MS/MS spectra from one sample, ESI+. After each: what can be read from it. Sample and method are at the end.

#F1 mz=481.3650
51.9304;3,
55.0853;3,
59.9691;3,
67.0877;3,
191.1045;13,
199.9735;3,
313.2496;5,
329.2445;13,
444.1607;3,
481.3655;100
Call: No confident match or formula. It comes off at 7.7 min.

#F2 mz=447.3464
57.0707;7 C4H9+,
69.0704;6 C5H9+,
74.1045;6,
85.8896;6,
165.0911;34 C10H13O2+,
181.0499;7 C9H9O4+,
195.0649;19 C10H11O4+,
206.1094;7 C16H14+•,
209.0805;8 C11H13O4+,
223.0977;19 C12H15O4+,
237.1122;15 C13H17O4+,
257.7318;7,
265.1438;8 C15H21O4+,
447.3476;100 C28H47O4+ precursor
Call: Ion formula C28H47O4+; adduct and structure open. Confidence 0.93. It comes off at 7.8 min.

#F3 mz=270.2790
57.0708;21 C4H9+,
71.0863;25 C5H11+,
82.9113;5,
90.9416;6,
100.0319;6,
135.1172;7 C10H15+,
158.1545;30 C9H20NO+,
270.2792;100 C17H36NO+ precursor
Call: Likely formula C17H35NO ([M+H]+, ion C17H36NO+). Confidence 0.95. It comes off at 7.8 min.
Structure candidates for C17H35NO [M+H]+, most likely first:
  28% N,N-bis(2-ethylhexyl)formamide, CCCCC(CC)CN(C=O)CC(CC)CCCC
  6% N,N-dioctylformamide, CCCCCCCCN(C=O)CCCCCCCC
  4% N-octylnonanamide, CCCCCCCCNC(=O)CCCCCCCC
  62% something else

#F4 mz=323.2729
95.0863;10 C7H11+,
109.1018;11 C8H13+,
119.0861;7 C9H11+,
121.1014;7 C9H13+,
123.1173;9 C9H15+,
135.1174;8 C10H15+,
149.1329;10 C11H17+,
159.1171;7 C12H15+,
187.1480;13 C14H19+,
213.1637;20 C16H21+,
227.1788;8,
253.1953;6 C19H25+ (C5H10 lost),
314.8808;6,
323.2734;100 C24H35+ precursor
Call: Ion formula C24H35+; adduct and structure open. Confidence 0.99. It comes off at 7.9 min.

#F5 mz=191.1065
81.0705;8 C6H9+,
93.0704;11 C7H9+ (C5H6O2 lost),
95.0861;20 C7H11+ (C5H4O2 lost),
107.0863;11 C8H11+ (C4H4O2 lost),
109.1017;9 C8H13+ (C4H2O2 lost),
121.0652;8 C8H9O+ (C4H6O lost),
121.1016;18 C9H13+ (C3H2O2 lost),
135.1171;22 C10H15+ (C2O2 lost),
149.1326;8,
163.0754;9 C10H11O2+ (C2H4 lost),
163.1120;5 C11H15O+ (CO lost),
173.0966;7 C12H13O+ (H2O lost),
173.1331;7,
191.1066;100 C12H15O2+ precursor
Call: Ion formula C12H15O2+; adduct and structure open. Confidence 1.00. It comes off at 7.9 min.

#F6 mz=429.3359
81.0708;4,
97.1018;4 C7H13+,
149.0963;3,
151.0755;34 C9H11O2+,
161.0961;7 C11H13O+,
167.0702;4 C9H11O3+,
175.1117;24 C12H15O+,
177.0911;28 C11H13O2+,
187.1116;4,
189.1267;14,
191.1067;100 C12H15O2+,
205.1225;31 C13H17O2+,
219.1383;4,
429.3353;16 C28H45O3+ precursor
Call: Ion formula C28H45O3+; adduct and structure open. Class: Prenol lipids. Confidence 1.00. It comes off at 8.2 min.

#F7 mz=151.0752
67.0550;5 C5H7+ (C4H4O2 lost),
68.9435;3,
81.0706;5 C6H9+ (C3H2O2 lost),
87.0045;4,
88.0050;14,
95.0860;22 C7H11+ (C2O2 lost),
97.0101;13,
105.0706;4 C8H9+ (CH2O2 lost),
109.0764;7,
111.0205;7,
123.0806;27 C8H11O+ (CO lost),
124.0868;4,
133.9746;4,
151.0755;100 C9H11O2+ precursor
Call: Ion formula C9H11O2+; adduct and structure open. Confidence 0.99. It comes off at 8.2 min.

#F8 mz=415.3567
95.0861;24 C7H11+,
109.1017;27 C8H13+,
111.0808;24 C7H11O+,
119.0858;36 C9H11+,
123.1171;13 C9H15+,
135.1172;14 C10H15+,
137.0961;18 C9H13O+,
147.1171;20 C11H15+,
171.1168;28 C13H15+,
289.2531;16 C20H33O+,
379.3356;39 C28H43+ (2 H2O lost),
397.3466;100 C28H45O+ (H2O lost),
398.3500;21,
415.3575;31 C28H47O2+ precursor
Call: Likely formula C28H46O2 ([M+H]+, ion C28H47O2+). Class: Steroids and steroid derivatives. Confidence 0.88. It comes off at 8.7 min.

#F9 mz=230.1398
65.9683;2,
82.0658;3 C5H8N+,
91.9067;2,
92.9874;2,
107.0604;2 C6H7N2+,
124.0874;7 C6H10N3+,
148.0866;11 C8H10N3+ (C4H6N2 lost),
149.0822;3 C7H9N4+ (C5H7N lost),
189.1128;4,
230.1402;100 C12H16N5+ precursor
Call: Ion formula C12H16N5+; adduct and structure open. Class: Diazines. Confidence 1.00. It comes off at 8.8 min.

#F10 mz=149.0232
59.0676;2,
59.0761;2,
65.0393;5 C5H5+ (C3O3 lost),
67.0299;2,
80.9484;4,
100.0850;2,
107.0609;3,
108.0561;5,
120.8469;2,
121.0287;23 C7H5O2+ (CO lost),
121.0765;3,
133.9725;2,
143.0080;2,
149.0235;100 C8H5O3+ precursor
Call: Ion formula C8H5O3+; adduct and structure open. Confidence 0.99. It comes off at 9.0 min.

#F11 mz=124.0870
83.0610;5 C4H7N2+ (C2H3N lost),
84.0450;3,
84.0562;1 C3H6N3+ (C3H4 lost),
107.0606;2 C6H7N2+ (NH3 lost),
116.9718;1,
124.0871;100 C6H10N3+ precursor
Call: Ion formula C6H10N3+; adduct and structure open. Class: Diazines. Confidence 1.00. It comes off at 9.3 min.

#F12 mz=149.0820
67.0296;2 C3H3N2+ (C4H6N2 lost),
68.0502;3 C4H6N+ (C3H3N3 lost),
107.0604;2 C6H7N2+ (CH2N2 lost),
108.0557;7 C5H6N3+ (C2H3N lost),
108.0812;3,
109.0761;2 C6H9N2+ (CN2 lost),
122.0962;2,
126.0665;2,
149.0820;100 C7H9N4+ precursor
Call: Ion formula C7H9N4+; adduct and structure open. Confidence 1.00. It comes off at 11.7 min.

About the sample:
Sample origin: Rattus norvegicus
MS platform: Q Exactive
Study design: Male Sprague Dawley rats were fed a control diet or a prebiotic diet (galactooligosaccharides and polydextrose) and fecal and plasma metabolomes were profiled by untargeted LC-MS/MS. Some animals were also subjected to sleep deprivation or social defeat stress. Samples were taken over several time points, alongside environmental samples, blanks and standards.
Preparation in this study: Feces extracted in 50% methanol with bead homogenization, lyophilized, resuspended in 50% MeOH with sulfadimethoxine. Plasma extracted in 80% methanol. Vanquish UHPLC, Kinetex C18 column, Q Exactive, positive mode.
Sample: method: C18 reverse phase, positive mode, Q Exactive; extract: methanol-water methanol-water (1:1); latitude and longitude as deposited: 42.06 N, 87.67 W; time: time point 2; material: feces; strain: Sprague Dawley; treatment: control diet
Project: ONR Primary - Stool and Plasma
